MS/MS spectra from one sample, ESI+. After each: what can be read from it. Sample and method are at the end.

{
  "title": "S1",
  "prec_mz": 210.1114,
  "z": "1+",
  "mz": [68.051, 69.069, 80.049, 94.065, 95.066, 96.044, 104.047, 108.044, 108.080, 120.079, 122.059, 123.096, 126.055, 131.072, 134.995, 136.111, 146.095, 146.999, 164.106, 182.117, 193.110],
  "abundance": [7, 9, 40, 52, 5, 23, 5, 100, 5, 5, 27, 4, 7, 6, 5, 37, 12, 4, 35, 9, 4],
  "ion": ["C4H6N+ (C7H10O3 lost)", "C5H9+ (C6H7NO3 lost)", "C5H6N+ (C6H10O3 lost)", "C6H8N+ (C5H8O3 lost)", "", "C5H6NO+ (C6H10O2 lost)", "", "C6H6NO+ (C5H10O2 lost)", "C7H10N+ (C4H6O3 lost)", "C8H10N+ (C3H6O3 lost)", "C7H8NO+ (C4H8O2 lost)", "", "C6H8NO2+ (C5H8O lost)", "", "", "C9H14N+ (C2H2O3 lost)", "C10H12N+ (CH2O2 + H2O lost)", "", "C10H14NO+ (CH2O2 lost)", "C10H16NO2+ (CO lost)", ""]
}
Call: Ion C11H16NO3+, likely [M+H]+ of C11H15NO3; structure open. Class: Carboxylic acids and derivatives. Estimated probability 0.96. It comes off at 280 s.
Ranked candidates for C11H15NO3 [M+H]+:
- 24% 2-(2-formylpyrrol-1-yl)-4-methylpentanoic acid, CC(C)CC(C(=O)O)n1cccc1C=O
- 15% 2-(2-formylpyrrol-1-yl)-3-methylpentanoic acid, CCC(C)C(C(=O)O)n1cccc1C=O
- 5% 6-(5-formyl-1H-pyrrol-2-yl)hexanoic acid, O=Cc1ccc(CCCCCC(=O)O)[nH]1
- 56% something else

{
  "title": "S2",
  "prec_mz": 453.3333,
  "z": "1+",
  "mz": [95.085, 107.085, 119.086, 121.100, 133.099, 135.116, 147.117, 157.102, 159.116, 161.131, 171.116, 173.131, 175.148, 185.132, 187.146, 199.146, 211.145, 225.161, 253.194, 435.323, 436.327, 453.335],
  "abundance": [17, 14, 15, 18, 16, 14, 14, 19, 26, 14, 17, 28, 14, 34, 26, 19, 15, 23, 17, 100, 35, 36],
  "ion": ["C7H11+", "C8H11+", "C9H11+", "C9H13+", "C10H13+", "C10H15+", "C11H15+", "C12H13+", "C12H15+", "C12H17+", "C13H15+", "C13H17+", "C13H19+", "C14H17+", "C14H19+", "C15H19+", "C16H19+", "C17H21+", "C19H25+", "C30H43O2+ (H2O lost)", "", "C30H45O3+ precursor"]
}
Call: The ion is C30H45O3+. Estimated probability 1.00. It comes off at 283 s.

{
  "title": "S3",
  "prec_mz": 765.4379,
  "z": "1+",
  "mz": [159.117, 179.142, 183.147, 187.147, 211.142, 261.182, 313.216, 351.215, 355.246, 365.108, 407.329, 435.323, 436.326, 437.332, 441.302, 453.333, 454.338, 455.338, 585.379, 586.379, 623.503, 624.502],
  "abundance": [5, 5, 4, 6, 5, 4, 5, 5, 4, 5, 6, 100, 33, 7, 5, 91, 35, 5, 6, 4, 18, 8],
  "ion": ["C12H15+", "C12H19O+", "", "C14H19+", "", "C17H25O2+", "C21H29O2+", "C20H31O5+", "C20H35O5+", "C14H21O11+", "C29H43O+", "C30H43O2+", "", "", "", "C30H45O3+", "", "", "C35H53O7+ (C6H12O6 lost)", "", "", ""]
}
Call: The ion is C41H65O13+. Estimated probability 0.99. It comes off at 284 s.

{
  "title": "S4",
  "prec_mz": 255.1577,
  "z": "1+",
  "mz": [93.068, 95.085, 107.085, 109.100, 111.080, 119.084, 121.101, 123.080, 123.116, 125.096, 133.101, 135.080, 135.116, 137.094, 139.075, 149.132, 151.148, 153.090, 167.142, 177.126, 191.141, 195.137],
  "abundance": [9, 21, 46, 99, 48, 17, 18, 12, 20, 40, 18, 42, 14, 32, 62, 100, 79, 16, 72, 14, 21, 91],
  "ion": ["C7H9+ (C7H14O4 lost)", "C7H11+ (C7H12O4 lost)", "C8H11+ (C6H12O4 lost)", "C8H13+ (C6H10O4 lost)", "C7H11O+ (C7H12O3 lost)", "C9H11+ (C5H12O4 lost)", "C9H13+ (C5H10O4 lost)", "C8H11O+ (C6H12O3 lost)", "C9H15+ (C5H8O4 lost)", "C8H13O+ (C6H10O3 lost)", "C10H13+ (C4H10O4 lost)", "C9H11O+ (C5H12O3 lost)", "C10H15+ (C4H8O4 lost)", "C9H13O+ (C5H10O3 lost)", "C8H11O2+ (C6H12O2 lost)", "C11H17+ (C3H6O4 lost)", "C11H19+ (C3H4O4 lost)", "C9H13O2+ (C5H10O2 lost)", "C11H19O+ (C3H4O3 lost)", "C12H17O+ (C2H6O3 lost)", "C13H19O+ (CH2O2 + H2O lost)", "C12H19O2+ (C2H4O2 lost)"]
}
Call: The ion is C14H23O4+. Estimated probability 1.00. It comes off at 309 s.

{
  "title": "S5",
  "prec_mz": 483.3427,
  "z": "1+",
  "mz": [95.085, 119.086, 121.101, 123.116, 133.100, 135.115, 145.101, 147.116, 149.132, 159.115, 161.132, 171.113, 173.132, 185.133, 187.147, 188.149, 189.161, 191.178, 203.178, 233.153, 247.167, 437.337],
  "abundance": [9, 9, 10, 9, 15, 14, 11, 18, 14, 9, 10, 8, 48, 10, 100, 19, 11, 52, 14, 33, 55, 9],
  "ion": ["C7H11+", "C9H11+", "C9H13+", "C9H15+", "C10H13+", "C10H15+", "C11H13+", "C11H15+", "C11H17+", "C12H15+", "C12H17+", "", "C13H17+", "C14H17+", "C14H19+", "", "C14H21+", "C14H23+", "C15H23+", "C15H21O2+", "C16H23O2+", "C30H45O2+ (CH2O2 lost)"]
}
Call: The ion is C31H47O4+. Class: Prenol lipids. Estimated probability 1.00. It comes off at 327 s.

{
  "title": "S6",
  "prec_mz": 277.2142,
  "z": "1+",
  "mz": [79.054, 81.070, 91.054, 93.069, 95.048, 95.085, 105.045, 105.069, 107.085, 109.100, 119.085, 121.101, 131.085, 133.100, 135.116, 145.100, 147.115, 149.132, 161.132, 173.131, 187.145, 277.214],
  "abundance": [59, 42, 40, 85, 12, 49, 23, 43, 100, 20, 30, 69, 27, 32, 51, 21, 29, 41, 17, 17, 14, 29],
  "ion": ["C6H7+ (C12H22O2 lost)", "C6H9+ (C12H20O2 lost)", "C7H7+ (C11H22O2 lost)", "C7H9+ (C11H20O2 lost)", "C6H7O+ (C12H22O lost)", "C7H11+ (C11H18O2 lost)", "", "C8H9+ (C10H20O2 lost)", "C8H11+ (C10H18O2 lost)", "C8H13+ (C10H16O2 lost)", "C9H11+ (C9H18O2 lost)", "C9H13+ (C9H16O2 lost)", "C10H11+ (C8H18O2 lost)", "C10H13+ (C8H16O2 lost)", "C10H15+ (C8H14O2 lost)", "C11H13+ (C7H16O2 lost)", "C11H15+ (C7H14O2 lost)", "C11H17+ (C7H12O2 lost)", "C12H17+ (C6H12O2 lost)", "C13H17+ (C5H12O2 lost)", "", "C18H29O2+ precursor"]
}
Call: The ion is C18H29O2+. Estimated probability 1.00. It comes off at 337 s.

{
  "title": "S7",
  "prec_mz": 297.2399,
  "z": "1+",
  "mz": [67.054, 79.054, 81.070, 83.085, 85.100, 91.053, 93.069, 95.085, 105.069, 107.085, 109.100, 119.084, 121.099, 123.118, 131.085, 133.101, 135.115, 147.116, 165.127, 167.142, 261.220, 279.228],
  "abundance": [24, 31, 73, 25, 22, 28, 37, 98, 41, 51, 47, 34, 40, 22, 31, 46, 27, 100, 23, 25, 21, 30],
  "ion": ["C5H7+", "C6H7+", "C6H9+", "C6H11+", "C6H13+", "C7H7+", "C7H9+", "C7H11+", "C8H9+ (C10H24O3 lost)", "C8H11+ (C10H22O3 lost)", "C8H13+ (C10H20O3 lost)", "C9H11+ (C9H22O3 lost)", "C9H13+ (C9H20O3 lost)", "C9H15+ (C9H18O3 lost)", "C10H11+ (C8H22O3 lost)", "C10H13+ (C8H20O3 lost)", "C10H15+ (C8H18O3 lost)", "C11H15+ (C7H18O3 lost)", "C11H17O+ (C7H16O2 lost)", "C11H19O+ (C7H14O2 lost)", "C18H29O+ (2 H2O lost)", "C18H31O2+ (H2O lost)"]
}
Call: The ion is C18H33O3+. Estimated probability 1.00. It comes off at 355 s.

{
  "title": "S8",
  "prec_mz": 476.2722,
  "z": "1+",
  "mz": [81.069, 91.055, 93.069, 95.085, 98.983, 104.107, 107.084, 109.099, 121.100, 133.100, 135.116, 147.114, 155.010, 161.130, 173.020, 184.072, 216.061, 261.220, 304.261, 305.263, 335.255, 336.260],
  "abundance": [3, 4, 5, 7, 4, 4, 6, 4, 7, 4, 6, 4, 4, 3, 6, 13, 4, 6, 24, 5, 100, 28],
  "ion": ["", "", "C7H9+", "C7H11+", "H4O4P+", "", "C8H11+", "C8H13+", "C9H13+", "C10H13+", "C10H15+", "", "C3H8O5P+", "", "C3H10O6P+", "C5H15NO4P+", "", "C18H29O+", "C20H34NO+ (C3H9O6P lost)", "", "C21H35O3+ (C2H8NO4P lost)", ""]
}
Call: The ion is C23H43NO7P+. Class: Glycerophospholipids. Estimated probability 1.00. It comes off at 364 s.

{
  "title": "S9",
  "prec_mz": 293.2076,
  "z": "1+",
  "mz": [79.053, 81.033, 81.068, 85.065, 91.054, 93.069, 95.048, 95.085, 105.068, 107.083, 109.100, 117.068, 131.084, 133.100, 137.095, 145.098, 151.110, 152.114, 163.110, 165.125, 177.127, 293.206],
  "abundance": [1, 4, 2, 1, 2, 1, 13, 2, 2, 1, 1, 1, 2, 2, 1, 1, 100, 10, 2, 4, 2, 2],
  "ion": ["", "C5H5O+", "", "", "", "", "C6H7O+ (C12H22O2 lost)", "", "", "", "", "", "", "", "", "", "C10H15O+ (C8H14O2 lost)", "", "", "", "", ""]
}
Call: The ion is C18H29O3+. Estimated probability 1.00. It comes off at 382 s.
Ranked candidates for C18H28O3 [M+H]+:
- 12% CCCCCc1ccc(C=CCCCCCCC(=O)O)o1 (in silico)
- 88% something else

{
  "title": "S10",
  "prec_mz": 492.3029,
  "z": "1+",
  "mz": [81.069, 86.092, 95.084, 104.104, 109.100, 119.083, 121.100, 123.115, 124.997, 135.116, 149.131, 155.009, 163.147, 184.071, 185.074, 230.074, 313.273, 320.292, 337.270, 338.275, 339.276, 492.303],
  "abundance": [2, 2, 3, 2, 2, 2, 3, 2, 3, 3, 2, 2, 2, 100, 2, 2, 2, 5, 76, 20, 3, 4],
  "ion": ["", "", "", "", "", "", "", "", "", "", "", "", "", "C5H15NO4P+", "", "", "", "C21H38NO+ (C3H9O6P lost)", "C21H37O3+ (C3H10NO4P lost)", "", "", "C24H47NO7P+ precursor"]
}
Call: Ion C24H47NO7P+, likely [M+H]+ of C24H46NO7P; structure open. Class: Glycerophospholipids. Estimated probability 0.97. It comes off at 387 s.
Ranked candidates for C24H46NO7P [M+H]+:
- 19% CCCCCC=CCC=CCCCCCCCC(=O)OCC(O)COP(=O)(O)OCCNC (in silico)
- 81% something else

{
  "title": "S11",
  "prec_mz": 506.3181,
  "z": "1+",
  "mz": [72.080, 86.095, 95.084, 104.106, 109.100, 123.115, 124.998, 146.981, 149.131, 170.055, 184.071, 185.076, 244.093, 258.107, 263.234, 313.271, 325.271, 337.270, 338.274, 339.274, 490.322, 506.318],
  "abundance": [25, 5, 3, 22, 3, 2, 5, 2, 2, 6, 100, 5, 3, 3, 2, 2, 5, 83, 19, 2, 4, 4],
  "ion": ["C4H10N+", "C5H12N+", "", "C5H14NO+", "", "", "C2H6O4P+", "", "", "C4H13NO4P+", "C5H15NO4P+", "", "", "", "", "", "C20H37O3+ (C5H12NO4P lost)", "C21H37O3+ (C4H12NO4P lost)", "", "", "", "C25H49NO7P+ precursor"]
}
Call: Ion C25H49NO7P+, likely [M+H]+ of C25H48NO7P; structure open. Class: Glycerophospholipids. Estimated probability 0.98. It comes off at 389 s.
Ranked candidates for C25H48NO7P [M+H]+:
- 19% CCCCCC=CCC=CCCCCCCCC(=O)OCC(O)COP(=O)(O)OCCN(C)C (in silico)
- 7% CCCCCC=CCC=CCCCCCCCC(=O)OC(CO)COP(=O)(O)OCCN(C)C
- 74% something else

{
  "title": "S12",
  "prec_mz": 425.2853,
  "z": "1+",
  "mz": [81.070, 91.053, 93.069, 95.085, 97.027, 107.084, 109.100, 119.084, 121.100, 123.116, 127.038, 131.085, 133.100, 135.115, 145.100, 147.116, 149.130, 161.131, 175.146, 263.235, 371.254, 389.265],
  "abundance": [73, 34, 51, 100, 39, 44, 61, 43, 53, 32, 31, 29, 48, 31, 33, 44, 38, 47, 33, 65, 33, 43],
  "ion": ["C6H9+", "C7H7+", "C7H9+", "C7H11+", "C5H5O2+", "C8H11+", "C8H13+", "C9H11+", "C9H13+", "C9H15+", "C6H7O3+", "C10H11+", "C10H13+", "C10H15+", "C11H13+", "C11H15+", "C11H17+", "C12H17+", "C13H19+", "C18H31O+ (C6H10O5 lost)", "C24H35O3+ (3 H2O lost)", "C24H37O4+ (2 H2O lost)"]
}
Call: The ion is C24H41O6+. Estimated probability 1.00. It comes off at 391 s.

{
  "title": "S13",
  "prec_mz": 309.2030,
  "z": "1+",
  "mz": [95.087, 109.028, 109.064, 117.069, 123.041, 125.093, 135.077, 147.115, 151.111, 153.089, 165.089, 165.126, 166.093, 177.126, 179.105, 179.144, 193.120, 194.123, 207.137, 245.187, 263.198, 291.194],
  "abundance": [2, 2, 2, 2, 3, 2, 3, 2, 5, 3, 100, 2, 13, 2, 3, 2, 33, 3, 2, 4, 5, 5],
  "ion": ["", "", "", "", "", "", "", "", "C10H15O+ (C8H14O3 lost)", "", "C10H13O2+ (C8H16O2 lost)", "", "", "", "", "", "C12H17O2+ (C6H12O2 lost)", "", "", "", "C17H27O2+ (CH2O2 lost)", "C18H27O3+ (H2O lost)"]
}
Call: Ion C18H29O4+, likely [M+H]+ of C18H28O4; structure open. Estimated probability 0.96. It comes off at 392 s.

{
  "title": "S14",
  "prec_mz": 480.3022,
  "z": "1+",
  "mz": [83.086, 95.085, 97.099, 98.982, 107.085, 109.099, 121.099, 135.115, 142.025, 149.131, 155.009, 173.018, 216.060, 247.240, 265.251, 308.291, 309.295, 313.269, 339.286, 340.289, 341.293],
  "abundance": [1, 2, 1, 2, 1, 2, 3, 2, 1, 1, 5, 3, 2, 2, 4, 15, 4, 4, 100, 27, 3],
  "ion": ["", "", "", "", "", "", "", "", "", "", "C3H8O5P+", "", "", "", "C18H33O+", "C20H38NO+ (C3H9O6P lost)", "", "", "C21H39O3+ (C2H8NO4P lost)", "", ""]
}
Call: Ion C23H47NO7P+, likely [M+H]+ of C23H46NO7P; structure open. Class: Glycerophospholipids. Estimated probability 0.96. It comes off at 403 s.

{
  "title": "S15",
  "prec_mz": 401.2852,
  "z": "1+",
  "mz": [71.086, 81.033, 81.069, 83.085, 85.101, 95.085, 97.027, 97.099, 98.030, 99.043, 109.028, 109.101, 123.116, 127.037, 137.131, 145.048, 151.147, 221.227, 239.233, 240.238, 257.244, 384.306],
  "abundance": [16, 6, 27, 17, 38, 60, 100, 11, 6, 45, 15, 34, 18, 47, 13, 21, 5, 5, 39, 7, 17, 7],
  "ion": ["C5H11+", "C5H5O+", "C6H9+", "C6H11+", "C6H13+", "C7H11+", "C5H5O2+", "", "", "C5H7O2+", "C6H5O2+", "C8H13+", "C9H15+", "C6H7O3+", "C10H17+", "C6H9O4+", "C11H19+", "C16H29+ (C6H12O6 lost)", "", "", "C16H33O2+ (C6H8O4 lost)", ""]
}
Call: The ion is C22H41O6+. Estimated probability 1.00. It comes off at 404 s.

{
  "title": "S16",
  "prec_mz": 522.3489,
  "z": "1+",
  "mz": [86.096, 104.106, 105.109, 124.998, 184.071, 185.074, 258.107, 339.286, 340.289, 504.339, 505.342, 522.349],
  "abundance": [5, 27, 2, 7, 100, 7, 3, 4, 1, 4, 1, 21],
  "ion": ["C5H12N+", "C5H14NO+", "", "C2H6O4P+", "C5H15NO4P+", "", "", "C21H39O3+ (C5H14NO4P lost)", "", "C26H51NO6P+ (H2O lost)", "", "C26H53NO7P+ precursor"]
}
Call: The ion is C26H53NO7P+. Class: Glycerophospholipids. Estimated probability 1.00. It comes off at 407 s.

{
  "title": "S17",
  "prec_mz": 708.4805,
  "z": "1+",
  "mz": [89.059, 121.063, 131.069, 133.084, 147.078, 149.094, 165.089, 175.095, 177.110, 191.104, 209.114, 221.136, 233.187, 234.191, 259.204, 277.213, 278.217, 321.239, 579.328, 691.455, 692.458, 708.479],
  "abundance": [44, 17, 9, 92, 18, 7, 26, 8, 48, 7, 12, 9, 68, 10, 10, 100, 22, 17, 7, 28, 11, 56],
  "ion": ["C4H9O2+", "C8H9O+", "C6H11O3+", "C6H13O3+", "C10H11O+", "C10H13O+", "C10H13O2+", "C8H15O4+", "C8H17O4+", "C12H15O2+", "", "C10H21O5+", "C16H25O+", "", "C18H27O+", "C18H29O2+", "", "C20H33O3+", "", "C36H67O12+ (NH3 lost)", "", "C36H70NO12+ precursor"]
}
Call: Ion C36H70NO12+, likely [M+NH4]+ of C36H66O12; structure open. Estimated probability 0.90. It comes off at 409 s.
Ranked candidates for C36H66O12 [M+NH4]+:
- 51% Octoxynol-11, CC(C)(C)CC(C)(C)c1ccc(OCCOCCOCCOCCOCCOCCOCCOCCOCCOCCOCCO)cc1
- 11% CCCCCCCCc1ccc(OCCOCCOCCOCCOCCOCCOCCOCCOCCOCCOCCO)cc1
- 38% something else

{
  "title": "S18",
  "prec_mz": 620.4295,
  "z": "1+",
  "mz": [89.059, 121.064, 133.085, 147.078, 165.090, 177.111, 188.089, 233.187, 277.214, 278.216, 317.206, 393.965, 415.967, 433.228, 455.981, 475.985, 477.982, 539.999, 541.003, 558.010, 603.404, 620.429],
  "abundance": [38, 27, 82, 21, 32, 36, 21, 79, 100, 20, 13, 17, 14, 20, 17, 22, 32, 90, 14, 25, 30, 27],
  "ion": ["C4H9O2+", "C8H9O+", "C6H13O3+", "", "C10H13O2+", "C8H17O4+", "", "C16H25O+", "C18H29O2+", "", "", "", "", "", "", "", "", "", "", "", "C32H59O10+ (NH3 lost)", "C32H62NO10+ precursor"]
}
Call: The ion is C32H62NO10+. Class: Benzene and substituted derivatives. Estimated probability 1.00. It comes off at 411 s.

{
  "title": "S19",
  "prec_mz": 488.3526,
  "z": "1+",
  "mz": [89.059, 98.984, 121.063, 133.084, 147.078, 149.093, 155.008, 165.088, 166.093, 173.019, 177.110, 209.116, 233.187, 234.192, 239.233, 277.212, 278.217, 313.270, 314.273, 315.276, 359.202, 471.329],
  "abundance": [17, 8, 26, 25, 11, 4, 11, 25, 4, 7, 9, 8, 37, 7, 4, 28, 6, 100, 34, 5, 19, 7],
  "ion": ["", "", "C8H9O+", "", "C10H11O+", "", "", "", "", "", "", "C12H17O3+", "C16H25O+", "", "", "", "", "C19H37O3+ (C7H13NO4 lost)", "", "", "C18H31O7+ (C8H19N lost)", "C26H47O7+ (NH3 lost)"]
}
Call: Ion C26H50NO7+, likely [M+NH4]+ of C26H46O7; structure open. Estimated probability 0.90. It comes off at 411 s.
Ranked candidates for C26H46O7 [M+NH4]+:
- 54% CC(C)(C)CC(C)(C)c1ccc(OCCOCCOCCOCCOCCOCCO)cc1
- 12% CCCCCCCCc1ccc(OCCOCCOCCOCCOCCOCCO)cc1
- 34% something else

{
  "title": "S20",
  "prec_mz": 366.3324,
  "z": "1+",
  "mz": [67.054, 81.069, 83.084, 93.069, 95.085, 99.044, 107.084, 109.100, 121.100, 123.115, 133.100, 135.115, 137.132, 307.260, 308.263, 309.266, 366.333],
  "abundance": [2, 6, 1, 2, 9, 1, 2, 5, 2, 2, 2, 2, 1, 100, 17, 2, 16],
  "ion": ["", "C6H9+", "", "", "C7H11+", "", "", "C8H13+", "", "", "", "", "", "C20H35O2+ (C3H9N lost)", "", "", "C23H44NO2+ precursor"]
}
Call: Ion C23H44NO2+, likely [M]+ of C23H44NO2; structure open. Estimated probability 0.91. It comes off at 419 s.

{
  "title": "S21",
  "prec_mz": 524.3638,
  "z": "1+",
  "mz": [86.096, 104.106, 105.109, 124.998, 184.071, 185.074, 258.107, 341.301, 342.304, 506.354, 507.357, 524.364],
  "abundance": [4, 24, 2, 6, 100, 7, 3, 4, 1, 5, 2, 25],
  "ion": ["C5H12N+", "C5H14NO+", "", "C2H6O4P+", "C5H15NO4P+", "", "", "C21H41O3+ (C5H14NO4P lost)", "", "C26H53NO6P+ (H2O lost)", "", "C26H55NO7P+ precursor"]
}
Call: The ion is C26H55NO7P+. Class: Glycerophospholipids. Estimated probability 1.00. It comes off at 433 s.

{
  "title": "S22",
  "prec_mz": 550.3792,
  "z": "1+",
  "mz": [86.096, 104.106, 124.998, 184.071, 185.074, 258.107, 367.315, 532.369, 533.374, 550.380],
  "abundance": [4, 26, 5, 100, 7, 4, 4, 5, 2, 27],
  "ion": ["", "C5H14NO+", "C2H6O4P+", "C5H15NO4P+", "", "", "", "C28H55NO6P+ (H2O lost)", "", "C28H57NO7P+ precursor"]
}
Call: Lipid LPC 20:1 (C28H56NO7P, [M+H]+); chains and positions are not fixed. Estimated probability 0.93. It comes off at 442 s.

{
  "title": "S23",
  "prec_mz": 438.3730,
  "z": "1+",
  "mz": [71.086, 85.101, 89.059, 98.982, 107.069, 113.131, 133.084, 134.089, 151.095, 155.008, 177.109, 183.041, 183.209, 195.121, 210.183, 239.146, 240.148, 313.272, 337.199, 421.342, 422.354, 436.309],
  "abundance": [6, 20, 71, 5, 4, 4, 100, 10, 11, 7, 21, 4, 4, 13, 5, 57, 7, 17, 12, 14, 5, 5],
  "ion": ["C5H11+", "C6H13+", "", "", "", "", "", "", "C6H15O4+", "", "", "", "C13H27+", "C8H19O5+", "C13H24NO+", "C10H23O6+ (C13H29N lost)", "", "", "", "", "", ""]
}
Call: Ion C23H52NO6+, likely [M+NH4]+ of C23H48O6; structure open. Class: Organooxygen compounds. Estimated probability 0.92. It comes off at 458 s.
Ranked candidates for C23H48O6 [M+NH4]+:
- 14% 2-[2-[2-[2-(2-tridecoxyethoxy)ethoxy]ethoxy]ethoxy]ethanol, CCCCCCCCCCCCCOCCOCCOCCOCCOCCO
- 9% CCCCCCCCCCCC(C)OCCOCCOCCOCCOCCO (in silico)
- 3% CCCCCCCC(CCCCC)OCCOCCOCCOCCOCCO
- 74% something else

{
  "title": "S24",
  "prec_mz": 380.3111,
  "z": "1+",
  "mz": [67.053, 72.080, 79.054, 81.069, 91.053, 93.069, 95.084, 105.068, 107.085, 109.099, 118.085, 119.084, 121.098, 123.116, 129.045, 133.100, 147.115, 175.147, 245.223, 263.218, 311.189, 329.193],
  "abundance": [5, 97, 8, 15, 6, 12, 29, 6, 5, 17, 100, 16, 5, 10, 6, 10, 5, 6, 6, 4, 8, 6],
  "ion": ["C5H7+", "C4H10N+", "C6H7+", "C6H9+", "C7H7+", "C7H9+", "C7H11+", "C8H9+", "C8H11+", "C8H13+", "C5H12NO2+", "C9H11+", "", "C9H15+", "", "C10H13+", "C11H15+", "C13H19+", "C18H29+ (C5H13NO3 lost)", "", "", ""]
}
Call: Ion C23H42NO3+, likely [M+H]+ of C23H41NO3; structure open. Class: Carboxylic acids and derivatives. Estimated probability 0.93. It comes off at 478 s.

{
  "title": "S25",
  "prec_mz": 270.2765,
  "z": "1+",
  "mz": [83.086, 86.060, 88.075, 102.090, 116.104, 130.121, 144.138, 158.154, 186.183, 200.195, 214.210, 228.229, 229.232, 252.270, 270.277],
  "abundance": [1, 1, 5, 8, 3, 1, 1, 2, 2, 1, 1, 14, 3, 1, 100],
  "ion": ["C6H11+ (C11H25NO lost)", "C4H8NO+ (C13H28 lost)", "C4H10NO+ (C13H26 lost)", "C5H12NO+ (C12H24 lost)", "", "C7H16NO+ (C10H20 lost)", "C8H18NO+ (C9H18 lost)", "C9H20NO+ (C8H16 lost)", "C11H24NO+ (C6H12 lost)", "", "", "C14H30NO+ (C3H6 lost)", "", "C17H34N+ (H2O lost)", "C17H36NO+ precursor"]
}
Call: Ion C17H36NO+, likely [M+H]+ of C17H35NO; structure open. Class: Fatty Acyls. Estimated probability 0.95. It comes off at 490 s.
Ranked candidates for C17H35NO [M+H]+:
- 7% N-propyltetradecanamide, CCCCCCCCCCCCCC(=O)NCCC
- 4% N,N-dimethylpentadecanamide, CCCCCCCCCCCCCCC(=O)N(C)C
- 89% something else

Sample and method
Source given for the study: food metagenome
Acquired on: maXis
Preparation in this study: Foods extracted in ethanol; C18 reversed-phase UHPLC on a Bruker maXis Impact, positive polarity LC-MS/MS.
Dose: 1x dilution
Method: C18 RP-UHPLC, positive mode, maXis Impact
Material: food
Extract: ethanol
Data set: FOOD Project - Plate 1
